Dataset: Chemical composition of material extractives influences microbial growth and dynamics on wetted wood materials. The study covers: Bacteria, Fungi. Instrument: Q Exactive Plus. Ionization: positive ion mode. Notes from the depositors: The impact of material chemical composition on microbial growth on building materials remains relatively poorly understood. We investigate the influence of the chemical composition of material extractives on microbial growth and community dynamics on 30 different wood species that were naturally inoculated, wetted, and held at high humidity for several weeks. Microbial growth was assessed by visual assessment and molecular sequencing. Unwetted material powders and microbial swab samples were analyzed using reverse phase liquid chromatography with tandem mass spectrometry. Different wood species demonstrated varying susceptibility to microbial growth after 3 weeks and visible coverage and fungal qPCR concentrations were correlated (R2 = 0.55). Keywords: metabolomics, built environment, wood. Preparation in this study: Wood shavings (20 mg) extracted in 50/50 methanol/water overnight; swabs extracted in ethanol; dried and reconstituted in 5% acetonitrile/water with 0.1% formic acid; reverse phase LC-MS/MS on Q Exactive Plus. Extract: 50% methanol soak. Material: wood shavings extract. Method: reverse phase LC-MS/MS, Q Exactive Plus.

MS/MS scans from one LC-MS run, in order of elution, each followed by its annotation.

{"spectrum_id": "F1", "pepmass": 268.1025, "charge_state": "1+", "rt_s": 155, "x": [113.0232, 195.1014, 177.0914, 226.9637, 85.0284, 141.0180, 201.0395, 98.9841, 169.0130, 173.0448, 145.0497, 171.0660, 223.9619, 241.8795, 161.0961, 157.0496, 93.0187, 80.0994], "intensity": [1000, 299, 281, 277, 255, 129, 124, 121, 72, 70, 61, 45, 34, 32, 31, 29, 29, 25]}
Ion C9H18NO8+, likely [M+NH4]+ of C9H14O8; structure open.
Annotated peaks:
- 201.0395 C8H9O6+ loss of CH9NO2
- 173.0448 C7H9O5+ loss of C2H9NO3
- 169.0130 C7H5O5+ loss of C2H13NO3
- 145.0497 C6H9O4+
- 141.0180 C6H5O4+
- 113.0232 C5H5O3+
- 85.0284 C4H5O2+

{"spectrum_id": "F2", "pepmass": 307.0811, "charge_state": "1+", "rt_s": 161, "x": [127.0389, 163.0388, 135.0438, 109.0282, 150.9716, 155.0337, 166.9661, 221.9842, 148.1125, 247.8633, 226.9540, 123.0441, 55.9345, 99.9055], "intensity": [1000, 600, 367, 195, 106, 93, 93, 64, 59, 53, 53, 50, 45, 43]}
The ion is C15H15O7+.
Annotated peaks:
- 163.0388 C9H7O3+
- 155.0337 C7H7O4+
- 135.0438 C8H7O2+
- 127.0389 C6H7O3+
- 123.0441 C7H7O2+
- 109.0282 C6H5O2+

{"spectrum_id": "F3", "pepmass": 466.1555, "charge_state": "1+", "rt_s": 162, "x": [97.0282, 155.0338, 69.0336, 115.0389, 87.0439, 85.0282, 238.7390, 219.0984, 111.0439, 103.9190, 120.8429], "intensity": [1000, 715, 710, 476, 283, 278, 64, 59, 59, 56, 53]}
The ion is best explained as C18H28NO13+.
Annotated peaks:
- 155.0338 C7H7O4+
- 115.0389 C5H7O3+
- 111.0439 C6H7O2+
- 97.0282 C5H5O2+
- 87.0439 C4H7O2+
- 85.0282 C4H5O2+
- 69.0336 C4H5O+

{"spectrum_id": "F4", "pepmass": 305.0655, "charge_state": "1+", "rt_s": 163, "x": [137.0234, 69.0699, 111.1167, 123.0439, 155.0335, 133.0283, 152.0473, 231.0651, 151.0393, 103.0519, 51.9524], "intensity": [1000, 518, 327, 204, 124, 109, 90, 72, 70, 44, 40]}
Ion C15H13O7+, likely [M+H]+ of C15H12O7; structure open.
Ranked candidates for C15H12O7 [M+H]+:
- Dihydrorobinetin, O=C1c2ccc(O)cc2OC(c2cc(O)c(O)c(O)c2)C1O: 0.11
- other: 0.89
Annotated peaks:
- 231.0651 C13H11O4+ loss of C2H2O3
- 155.0335 C7H7O4+
- 151.0393 C8H7O3+
- 137.0234 C7H5O3+
- 133.0283 C8H5O2+
- 123.0439 C7H7O2+

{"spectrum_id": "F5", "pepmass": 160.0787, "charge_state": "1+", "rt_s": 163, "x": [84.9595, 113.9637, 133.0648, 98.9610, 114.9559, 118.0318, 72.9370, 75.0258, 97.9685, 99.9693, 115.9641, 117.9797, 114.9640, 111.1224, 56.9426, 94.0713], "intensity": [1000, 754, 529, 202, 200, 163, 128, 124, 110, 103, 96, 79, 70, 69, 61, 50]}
Unassigned.

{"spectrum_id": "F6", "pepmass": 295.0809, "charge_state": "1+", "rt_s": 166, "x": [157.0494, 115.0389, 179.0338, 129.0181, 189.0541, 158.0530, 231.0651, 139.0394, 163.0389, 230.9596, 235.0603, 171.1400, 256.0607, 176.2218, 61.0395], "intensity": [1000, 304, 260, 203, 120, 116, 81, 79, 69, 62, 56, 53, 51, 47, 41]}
Best ion formula, uncertain: C14H15O7+.
Annotated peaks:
- 235.0603 C12H11O5+ loss of C2H4O2
- 231.0651 C13H11O4+ loss of CH2O2 + H2O
- 189.0541 C11H9O3+
- 179.0338 C9H7O4+
- 163.0389 C9H7O3+
- 157.0494 C7H9O4+
- 139.0394 C7H7O3+
- 129.0181 C5H5O4+
- 115.0389 C5H7O3+

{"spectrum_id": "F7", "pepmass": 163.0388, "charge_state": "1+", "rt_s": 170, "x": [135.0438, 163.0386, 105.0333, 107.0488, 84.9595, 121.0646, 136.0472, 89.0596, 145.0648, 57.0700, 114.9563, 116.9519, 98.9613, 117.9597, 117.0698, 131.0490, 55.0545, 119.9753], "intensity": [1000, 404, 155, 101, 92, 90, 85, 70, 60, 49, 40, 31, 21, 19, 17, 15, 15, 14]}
The ion is C9H7O3+.
Annotated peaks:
- 163.0386 C9H7O3+ (precursor)
- 135.0438 C8H7O2+ loss of CO
- 107.0488 C7H7O+ loss of C2O2
- 105.0333 C7H5O+ loss of C2H2O2

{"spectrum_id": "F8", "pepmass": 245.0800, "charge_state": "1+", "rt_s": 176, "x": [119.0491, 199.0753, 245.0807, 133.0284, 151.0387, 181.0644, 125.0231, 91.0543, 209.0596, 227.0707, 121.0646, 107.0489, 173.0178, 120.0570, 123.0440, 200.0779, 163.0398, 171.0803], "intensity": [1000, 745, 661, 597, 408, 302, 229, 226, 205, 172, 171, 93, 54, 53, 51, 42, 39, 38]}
The ion is C14H13O4+. Likely class: Stilbenes.
Annotated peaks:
- 245.0807 C14H13O4+ (precursor)
- 227.0707 C14H11O3+ loss of H2O
- 209.0596 C14H9O2+ loss of 2 H2O
- 199.0753 C13H11O2+ loss of CH2O2
- 181.0644 C13H9O+ loss of CH2O2 + H2O
- 151.0387 C8H7O3+ loss of C6H6O
- 133.0284 C8H5O2+
- 125.0231 C6H5O3+
- 123.0440 C7H7O2+
- 121.0646 C8H9O+
- 119.0491 C8H7O+
- 107.0489 C7H7O+
- 91.0543 C7H7+

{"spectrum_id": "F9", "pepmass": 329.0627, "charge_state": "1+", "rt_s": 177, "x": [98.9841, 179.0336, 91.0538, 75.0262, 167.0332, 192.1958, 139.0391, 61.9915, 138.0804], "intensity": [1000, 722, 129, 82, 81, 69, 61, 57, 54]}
The ion is C15H14NaO7+. Another ion of the same compound would help confirm this.
Annotated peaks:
- 179.0336 C9H7O4+
- 167.0332 C8H7O4+
- 139.0391 C7H7O3+
- 91.0538 C7H7+

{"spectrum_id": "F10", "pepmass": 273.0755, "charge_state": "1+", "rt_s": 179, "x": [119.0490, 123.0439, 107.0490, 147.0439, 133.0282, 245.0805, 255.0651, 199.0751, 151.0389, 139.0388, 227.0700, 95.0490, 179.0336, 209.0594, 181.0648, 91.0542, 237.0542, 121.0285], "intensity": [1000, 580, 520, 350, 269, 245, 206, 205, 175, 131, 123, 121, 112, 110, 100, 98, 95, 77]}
Ion C15H13O5+, likely [M+H]+ of C15H12O5; structure open. Likely class: Isoflavonoids.
Annotated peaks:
- 255.0651 C15H11O4+ loss of H2O
- 245.0805 C14H13O4+ loss of CO
- 237.0542 C15H9O3+ loss of 2 H2O
- 227.0700 C14H11O3+ loss of CH2O2
- 209.0594 C14H9O2+ loss of CH2O2 + H2O
- 199.0751 C13H11O2+ loss of C2H2O3
- 181.0648 C13H9O+ loss of C2H4O4
- 179.0336 C9H7O4+ loss of C6H6O
- 151.0389 C8H7O3+
- 147.0439 C9H7O2+
- 139.0388 C7H7O3+
- 133.0282 C8H5O2+
- 123.0439 C7H7O2+
- 121.0285 C7H5O2+
- 119.0490 C8H7O+
- 107.0490 C7H7O+
- 95.0490 C6H7O+
- 91.0542 C7H7+

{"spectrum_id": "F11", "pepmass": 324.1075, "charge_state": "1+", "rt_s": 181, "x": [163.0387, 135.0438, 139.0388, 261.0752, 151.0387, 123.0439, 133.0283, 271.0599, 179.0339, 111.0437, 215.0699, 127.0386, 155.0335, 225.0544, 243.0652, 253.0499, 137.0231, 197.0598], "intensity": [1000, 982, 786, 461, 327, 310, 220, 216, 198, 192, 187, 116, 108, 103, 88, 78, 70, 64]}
The ion is C15H18NO7+.
Annotated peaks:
- 271.0599 C15H11O5+ loss of 2 H2O + NH3
- 261.0752 C14H13O5+ loss of CH5NO2
- 253.0499 C15H9O4+ loss of H9NO3
- 243.0652 C14H11O4+ loss of CH7NO3
- 225.0544 C14H9O3+ loss of CH9NO4
- 215.0699 C13H11O3+
- 197.0598 C13H9O2+
- 179.0339 C9H7O4+
- 163.0387 C9H7O3+
- 155.0335 C7H7O4+
- 151.0387 C8H7O3+
- 139.0388 C7H7O3+
- 137.0231 C7H5O3+
- 135.0438 C8H7O2+
- 133.0283 C8H5O2+
- 127.0386 C6H7O3+
- 123.0439 C7H7O2+
- 111.0437 C6H7O2+

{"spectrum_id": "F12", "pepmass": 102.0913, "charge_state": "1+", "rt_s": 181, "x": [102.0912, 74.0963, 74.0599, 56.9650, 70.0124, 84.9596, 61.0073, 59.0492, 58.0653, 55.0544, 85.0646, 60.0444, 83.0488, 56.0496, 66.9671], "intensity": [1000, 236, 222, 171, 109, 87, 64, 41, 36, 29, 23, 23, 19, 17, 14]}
The ion is C5H12NO+. Likely class: Carboxylic acids and derivatives.
Annotated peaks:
- 102.0912 C5H12NO+ (precursor)
- 85.0646 C5H9O+ loss of NH3
- 74.0963 C4H12N+ loss of CO
- 74.0599 C3H8NO+ loss of C2H4
- 60.0444 C2H6NO+ loss of C3H6
- 59.0492 C3H7O+ loss of C2H5N
- 58.0653 C3H8N+ loss of C2H4O
- 56.0496 C3H6N+ loss of C2H6O
- 55.0544 C4H7+ loss of CH5NO

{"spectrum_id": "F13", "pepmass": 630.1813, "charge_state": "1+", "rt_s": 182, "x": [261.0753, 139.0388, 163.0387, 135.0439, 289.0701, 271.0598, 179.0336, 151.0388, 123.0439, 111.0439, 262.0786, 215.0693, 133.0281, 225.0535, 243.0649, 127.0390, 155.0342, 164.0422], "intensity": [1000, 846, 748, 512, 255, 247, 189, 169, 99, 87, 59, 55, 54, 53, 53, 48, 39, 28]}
Ion C30H32NO14+, likely [M+NH4]+ of C30H28O14; structure open.
Annotated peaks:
- 289.0701 C15H13O6+
- 271.0598 C15H11O5+
- 261.0753 C14H13O5+
- 243.0649 C14H11O4+
- 225.0535 C14H9O3+
- 215.0693 C13H11O3+
- 179.0336 C9H7O4+
- 163.0387 C9H7O3+
- 151.0388 C8H7O3+
- 139.0388 C7H7O3+
- 135.0439 C8H7O2+
- 133.0281 C8H5O2+
- 127.0390 C6H7O3+
- 123.0439 C7H7O2+
- 111.0439 C6H7O2+

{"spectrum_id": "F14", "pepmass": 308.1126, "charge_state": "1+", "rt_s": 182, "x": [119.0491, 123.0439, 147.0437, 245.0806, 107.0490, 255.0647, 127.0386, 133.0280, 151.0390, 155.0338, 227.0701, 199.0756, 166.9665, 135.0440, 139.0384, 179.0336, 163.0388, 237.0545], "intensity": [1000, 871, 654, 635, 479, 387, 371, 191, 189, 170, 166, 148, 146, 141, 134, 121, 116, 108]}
Ion C15H18NO6+, likely [M+NH4]+ of C15H14O6; structure open.
Annotated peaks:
- 255.0647 C15H11O4+ loss of 2 H2O + NH3
- 245.0806 C14H13O4+ loss of CH5NO2
- 237.0545 C15H9O3+ loss of H9NO3
- 227.0701 C14H11O3+ loss of CH7NO3
- 199.0756 C13H11O2+
- 179.0336 C9H7O4+
- 163.0388 C9H7O3+
- 155.0338 C7H7O4+
- 151.0390 C8H7O3+
- 147.0437 C9H7O2+
- 139.0384 C7H7O3+
- 135.0440 C8H7O2+
- 133.0280 C8H5O2+
- 127.0386 C6H7O3+
- 123.0439 C7H7O2+
- 119.0491 C8H7O+
- 107.0490 C7H7O+

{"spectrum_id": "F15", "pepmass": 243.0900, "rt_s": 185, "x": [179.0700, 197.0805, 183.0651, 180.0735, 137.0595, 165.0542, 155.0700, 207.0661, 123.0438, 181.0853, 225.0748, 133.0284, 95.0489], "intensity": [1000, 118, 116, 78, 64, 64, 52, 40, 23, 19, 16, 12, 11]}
Unassigned.

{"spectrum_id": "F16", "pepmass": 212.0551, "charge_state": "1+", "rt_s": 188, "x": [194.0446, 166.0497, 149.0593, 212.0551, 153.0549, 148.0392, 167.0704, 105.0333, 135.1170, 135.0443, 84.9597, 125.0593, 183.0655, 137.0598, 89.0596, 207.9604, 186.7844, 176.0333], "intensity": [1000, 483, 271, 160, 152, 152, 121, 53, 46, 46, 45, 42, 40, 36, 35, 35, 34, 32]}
Ion C9H10NO5+, likely [M+H]+ of C9H9NO5; structure open.
Ranked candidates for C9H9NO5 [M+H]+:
- O=CC1=CC=C(C(=O)O)NC(C(=O)O)C1: 0.04
- DIMBOA, COc1ccc2c(c1)OC(O)C(=O)N2O: 0.04
- O=CC(C(=O)O)=C1C=CNC(C(=O)O)C1: 0.04
- other: 0.88
Annotated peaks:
- 212.0551 C9H10NO5+ (precursor)
- 194.0446 C9H8NO4+ loss of H2O
- 166.0497 C8H8NO3+ loss of CH2O2
- 153.0549 C8H9O3+ loss of CHNO2
- 148.0392 C8H6NO2+ loss of CH2O2 + H2O
- 135.0443 C8H7O2+ loss of CH3NO3
- 125.0593 C7H9O2+ loss of C2HNO3
- 105.0333 C7H5O+

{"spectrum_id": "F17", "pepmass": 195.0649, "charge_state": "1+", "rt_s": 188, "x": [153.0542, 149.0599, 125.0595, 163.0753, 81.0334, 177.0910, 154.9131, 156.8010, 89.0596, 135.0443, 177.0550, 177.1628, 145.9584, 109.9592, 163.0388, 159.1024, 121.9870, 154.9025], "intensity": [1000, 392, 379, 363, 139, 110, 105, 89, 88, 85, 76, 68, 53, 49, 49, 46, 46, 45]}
Ion C10H11O4+, likely [M+H]+ of C10H10O4; structure open.
Ranked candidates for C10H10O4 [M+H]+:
- Vanillin acetate, COc1cc(C=O)ccc1OC(C)=O: 0.35
- (5-formyl-2-methoxyphenyl) acetate, COc1ccc(C=O)cc1OC(C)=O: 0.07
- other: 0.58
Annotated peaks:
- 177.0550 C10H9O3+ loss of H2O
- 163.0388 C9H7O3+ loss of CH4O
- 153.0542 C8H9O3+ loss of C2H2O
- 149.0599 C9H9O2+ loss of CH2O2
- 135.0443 C8H7O2+ loss of C2H4O2
- 125.0595 C7H9O2+ loss of C3H2O2
- 81.0334 C5H5O+

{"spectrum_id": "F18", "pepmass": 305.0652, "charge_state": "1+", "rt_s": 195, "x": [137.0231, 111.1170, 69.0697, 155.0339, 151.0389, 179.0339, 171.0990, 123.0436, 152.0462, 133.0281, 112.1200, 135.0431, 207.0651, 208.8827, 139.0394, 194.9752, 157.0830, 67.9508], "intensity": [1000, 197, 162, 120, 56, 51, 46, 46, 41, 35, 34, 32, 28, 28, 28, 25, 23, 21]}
Ion C15H13O7+, likely [M+H]+ of C15H12O7; structure open.
Ranked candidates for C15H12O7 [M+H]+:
- Dihydrorobinetin, O=C1c2ccc(O)cc2OC(c2cc(O)c(O)c(O)c2)C1O: 0.11
- other: 0.89
Annotated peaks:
- 179.0339 C9H7O4+
- 155.0339 C7H7O4+
- 151.0389 C8H7O3+
- 137.0231 C7H5O3+
- 123.0436 C7H7O2+

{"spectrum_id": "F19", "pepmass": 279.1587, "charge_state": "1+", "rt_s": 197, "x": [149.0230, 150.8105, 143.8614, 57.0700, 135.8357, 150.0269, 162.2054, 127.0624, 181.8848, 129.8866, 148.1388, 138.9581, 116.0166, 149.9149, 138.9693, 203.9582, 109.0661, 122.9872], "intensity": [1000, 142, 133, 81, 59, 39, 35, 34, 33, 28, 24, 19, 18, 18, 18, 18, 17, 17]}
Ion C16H23O4+, likely [M+H]+ of C16H22O4; structure open. Likely class: Benzene and substituted derivatives.
Ranked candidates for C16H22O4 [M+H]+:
- Dibutyl phthalate, CCCCOC(=O)c1ccccc1C(=O)OCCCC: 0.43
- Diisobutyl phthalate, CC(C)COC(=O)c1ccccc1C(=O)OCC(C)C: 0.07
- MEHP, CCCCC(CC)COC(=O)c1ccccc1C(=O)O: 0.04
- Octyl hydrogen phthalate, CCCCCCCCOC(=O)c1ccccc1C(=O)O: 0.04
- other: 0.42
Annotated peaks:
- 149.0230 C8H5O3+
- 57.0700 C4H9+

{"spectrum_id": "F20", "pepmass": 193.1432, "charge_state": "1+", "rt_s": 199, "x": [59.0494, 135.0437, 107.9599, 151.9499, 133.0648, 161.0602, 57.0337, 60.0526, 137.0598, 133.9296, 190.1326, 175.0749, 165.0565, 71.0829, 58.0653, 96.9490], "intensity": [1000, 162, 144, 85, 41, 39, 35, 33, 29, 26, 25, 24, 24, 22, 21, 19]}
Ion C9H21O4+, likely [M+H]+ of C9H20O4; structure open. Likely class: Organooxygen compounds.
Ranked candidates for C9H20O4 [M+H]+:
- 2-[2-(2-hydroxypropoxy)propoxy]propan-1-ol, CC(O)COC(C)COC(C)CO: 0.26
- 3-[3-(3-hydroxypropoxy)propoxy]propan-1-ol, OCCCOCCCOCCCO: 0.03
- other: 0.71
Annotated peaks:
- 59.0494 C3H7O+

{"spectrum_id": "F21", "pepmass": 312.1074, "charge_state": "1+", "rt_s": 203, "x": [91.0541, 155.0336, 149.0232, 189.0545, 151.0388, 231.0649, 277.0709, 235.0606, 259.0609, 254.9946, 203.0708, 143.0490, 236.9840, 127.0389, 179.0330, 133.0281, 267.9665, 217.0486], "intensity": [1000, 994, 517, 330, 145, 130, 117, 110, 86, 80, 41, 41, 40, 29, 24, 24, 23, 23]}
The ion is C14H18NO7+.
Annotated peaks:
- 277.0709 C14H13O6+ loss of H2O + NH3
- 235.0606 C12H11O5+ loss of C2H7NO2
- 231.0649 C13H11O4+ loss of CH7NO3
- 203.0708 C12H11O3+
- 189.0545 C11H9O3+
- 155.0336 C7H7O4+
- 151.0388 C8H7O3+
- 149.0232 C8H5O3+
- 143.0490 C10H7O+
- 91.0541 C7H7+

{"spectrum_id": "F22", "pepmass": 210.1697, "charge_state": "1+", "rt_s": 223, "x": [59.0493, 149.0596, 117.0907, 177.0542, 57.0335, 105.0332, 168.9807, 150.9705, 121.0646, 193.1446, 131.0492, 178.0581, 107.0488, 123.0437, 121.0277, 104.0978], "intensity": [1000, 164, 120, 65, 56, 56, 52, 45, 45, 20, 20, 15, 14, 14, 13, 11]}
Ion C9H24NO4+, likely [M+NH4]+ of C9H20O4; structure open. Likely class: Organooxygen compounds.
Ranked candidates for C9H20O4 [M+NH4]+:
- 2-[2-(2-hydroxypropoxy)propoxy]propan-1-ol, CC(O)COC(C)COC(C)CO: 0.08
- 3-[3-(3-hydroxypropoxy)propoxy]propan-1-ol, OCCCOCCCOCCCO: 0.08
- other: 0.84
Annotated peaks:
- 117.0907 C6H13O2+ loss of C3H11NO2
- 59.0493 C3H7O+
- 57.0335 C3H5O+

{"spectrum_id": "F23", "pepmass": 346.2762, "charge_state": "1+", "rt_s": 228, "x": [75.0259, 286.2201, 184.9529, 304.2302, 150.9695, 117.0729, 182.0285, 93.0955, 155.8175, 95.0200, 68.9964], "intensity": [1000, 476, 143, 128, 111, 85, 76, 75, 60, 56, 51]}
No annotation.

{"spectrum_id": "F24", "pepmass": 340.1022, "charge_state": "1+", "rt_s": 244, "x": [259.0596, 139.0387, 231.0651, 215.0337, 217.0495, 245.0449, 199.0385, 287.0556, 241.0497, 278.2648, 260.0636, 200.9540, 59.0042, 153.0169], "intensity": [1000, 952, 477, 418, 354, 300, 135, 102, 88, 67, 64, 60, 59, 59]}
The ion is C15H18NO8+.
Annotated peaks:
- 287.0556 C15H11O6+ loss of 2 H2O + NH3
- 259.0596 C14H11O5+ loss of CH7NO3
- 245.0449 C13H9O5+ loss of C2H9NO3
- 241.0497 C14H9O4+ loss of CH9NO4
- 231.0651 C13H11O4+
- 217.0495 C12H9O4+
- 215.0337 C12H7O4+
- 199.0385 C12H7O3+
- 139.0387 C7H7O3+

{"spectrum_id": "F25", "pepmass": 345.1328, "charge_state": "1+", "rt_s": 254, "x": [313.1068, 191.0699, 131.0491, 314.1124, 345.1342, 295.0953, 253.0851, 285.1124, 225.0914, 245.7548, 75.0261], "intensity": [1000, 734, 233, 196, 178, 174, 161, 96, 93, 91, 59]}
Best ion formula, uncertain: C19H21O6+.
Annotated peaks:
- 345.1342 C19H21O6+ (precursor)
- 313.1068 C18H17O5+ loss of CH4O
- 295.0953 C18H15O4+ loss of CH6O2
- 285.1124 C17H17O4+ loss of C2H4O2
- 253.0851 C16H13O3+ loss of C3H8O3
- 225.0914 C15H13O2+
- 191.0699 C11H11O3+
- 131.0491 C9H7O+

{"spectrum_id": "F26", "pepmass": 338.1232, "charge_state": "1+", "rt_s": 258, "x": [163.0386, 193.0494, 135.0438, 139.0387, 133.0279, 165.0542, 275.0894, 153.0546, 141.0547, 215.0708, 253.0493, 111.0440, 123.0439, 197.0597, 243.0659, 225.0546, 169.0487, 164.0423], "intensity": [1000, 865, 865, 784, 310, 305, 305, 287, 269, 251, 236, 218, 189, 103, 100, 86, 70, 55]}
Ion C16H20NO7+, likely [M+NH4]+ of C16H16O7; structure open.
Annotated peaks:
- 253.0493 C15H9O4+ loss of CH11NO3
- 225.0546 C14H9O3+
- 215.0708 C13H11O3+
- 197.0597 C13H9O2+
- 193.0494 C10H9O4+
- 169.0487 C8H9O4+
- 165.0542 C9H9O3+
- 163.0386 C9H7O3+
- 153.0546 C8H9O3+
- 141.0547 C7H9O3+
- 139.0387 C7H7O3+
- 135.0438 C8H7O2+
- 133.0279 C8H5O2+
- 123.0439 C7H7O2+
- 111.0440 C6H7O2+

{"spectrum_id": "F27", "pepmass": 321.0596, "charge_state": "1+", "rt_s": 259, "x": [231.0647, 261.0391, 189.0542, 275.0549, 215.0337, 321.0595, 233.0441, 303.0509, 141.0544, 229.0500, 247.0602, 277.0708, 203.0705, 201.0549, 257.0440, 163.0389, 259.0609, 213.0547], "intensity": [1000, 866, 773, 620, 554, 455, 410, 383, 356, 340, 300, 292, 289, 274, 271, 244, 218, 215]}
The ion is C15H13O8+.
Annotated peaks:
- 321.0595 C15H13O8+ (precursor)
- 277.0708 C14H13O6+ loss of CO2
- 275.0549 C14H11O6+ loss of CH2O2
- 261.0391 C13H9O6+ loss of C2H4O2
- 257.0440 C14H9O5+ loss of CH2O2 + H2O
- 247.0602 C13H11O5+ loss of C2H2O3
- 233.0441 C12H9O5+ loss of C3H4O3
- 231.0647 C13H11O4+ loss of C2H2O4
- 229.0500 C13H9O4+ loss of C2H4O4
- 215.0337 C12H7O4+
- 213.0547 C13H9O3+
- 203.0705 C12H11O3+
- 201.0549 C12H9O3+
- 189.0542 C11H9O3+
- 163.0389 C9H7O3+
- 141.0544 C7H9O3+

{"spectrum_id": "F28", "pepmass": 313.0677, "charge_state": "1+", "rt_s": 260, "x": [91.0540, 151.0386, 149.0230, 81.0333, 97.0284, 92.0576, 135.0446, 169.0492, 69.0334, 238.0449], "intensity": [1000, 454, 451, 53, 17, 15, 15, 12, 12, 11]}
Ion C15H14NaO6+, likely [M+Na]+ of C15H14O6; structure open. Another ion of the same compound would help confirm this.
Annotated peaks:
- 151.0386 C8H7O3+
- 149.0230 C8H5O3+
- 91.0540 C7H7+
- 81.0333 C5H5O+

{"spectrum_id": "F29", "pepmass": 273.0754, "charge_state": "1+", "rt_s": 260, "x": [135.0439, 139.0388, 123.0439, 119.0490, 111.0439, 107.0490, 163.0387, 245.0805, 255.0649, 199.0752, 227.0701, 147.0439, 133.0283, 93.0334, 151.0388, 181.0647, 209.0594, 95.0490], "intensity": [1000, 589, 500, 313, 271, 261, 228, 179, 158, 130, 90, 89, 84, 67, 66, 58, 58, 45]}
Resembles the [M+H]+ spectrum of Dihydrodaidzein (O=C1c2ccc(O)cc2OCC1c1ccc(O)cc1, m/z 257.0808); the precursor differs by +O. Likely C15H12O5, observed as [M+H]+. Probably an extra oxygen (hydroxylated or oxidized form); the site is not known. The formula is firmer than the structure.
Annotated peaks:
- 255.0649 C15H11O4+ loss of H2O
- 245.0805 C14H13O4+ loss of CO
- 227.0701 C14H11O3+ loss of CH2O2
- 209.0594 C14H9O2+ loss of CH2O2 + H2O
- 199.0752 C13H11O2+ loss of C2H2O3
- 181.0647 C13H9O+ loss of C2H4O4
- 163.0387 C9H7O3+
- 151.0388 C8H7O3+
- 147.0439 C9H7O2+
- 139.0388 C7H7O3+
- 135.0439 C8H7O2+
- 123.0439 C7H7O2+
- 119.0490 C8H7O+
- 111.0439 C6H7O2+
- 107.0490 C7H7O+
- 95.0490 C6H7O+
- 93.0334 C6H5O+
